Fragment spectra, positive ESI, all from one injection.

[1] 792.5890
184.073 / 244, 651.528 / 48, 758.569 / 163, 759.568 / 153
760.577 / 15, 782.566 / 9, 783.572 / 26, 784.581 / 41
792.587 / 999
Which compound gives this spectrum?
Level 3: PC O-38:6 | C46H82NO7P | [M+H]+. Eluted at 6.3 min.
Assigned peaks: 184.073 = C5H15NO4P+ | 792.587 = C46H83NO7P+ (precursor)

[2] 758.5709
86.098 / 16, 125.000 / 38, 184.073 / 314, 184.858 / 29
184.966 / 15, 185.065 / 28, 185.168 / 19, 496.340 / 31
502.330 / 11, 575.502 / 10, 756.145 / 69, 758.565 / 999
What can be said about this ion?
PC 34:2, C42H80NO8P, [M+H]+; phosphatidylcholine by its class-specific fragments. Sum composition; the individual chains are not resolved. Eluted at 6.3 min.
Assigned peaks: 125.000 = C2H6O4P+ | 184.073 = C5H15NO4P+ | 496.340 = C24H51NO7P+ | 758.565 = C42H81NO8P+ (precursor)

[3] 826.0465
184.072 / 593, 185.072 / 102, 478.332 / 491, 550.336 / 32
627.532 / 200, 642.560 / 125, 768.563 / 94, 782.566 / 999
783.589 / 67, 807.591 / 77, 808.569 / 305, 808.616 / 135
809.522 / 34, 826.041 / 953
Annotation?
No annotation. Eluted at 6.3 min.

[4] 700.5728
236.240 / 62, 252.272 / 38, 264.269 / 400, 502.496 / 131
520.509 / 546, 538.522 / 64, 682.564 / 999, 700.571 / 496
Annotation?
Level 3: HexCer 18:1;O2/16:0 | C40H77NO8 | [M+H]+. Eluted at 6.2 min.
Assigned peaks: 264.269 = C18H34N+ | 502.496 = C34H64NO+ (loss of C6H14O7) | 520.509 = C34H66NO2+ (loss of C6H12O6) | 538.522 = C34H68NO3+ (loss of C6H10O5) | 682.564 = C40H76NO7+ (loss of H2O) | 700.571 = C40H78NO8+ (precursor)

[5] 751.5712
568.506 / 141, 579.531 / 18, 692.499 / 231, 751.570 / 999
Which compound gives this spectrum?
Lipid SM 36:2;O2 (C41H81N2O6P, [M+Na]+); chains and positions are not fixed. Eluted at 6.2 min.
Assigned peaks: 692.499 = C38H72NNaO6P+ (loss of C3H9N) | 751.570 = C41H81N2NaO6P+ (precursor)

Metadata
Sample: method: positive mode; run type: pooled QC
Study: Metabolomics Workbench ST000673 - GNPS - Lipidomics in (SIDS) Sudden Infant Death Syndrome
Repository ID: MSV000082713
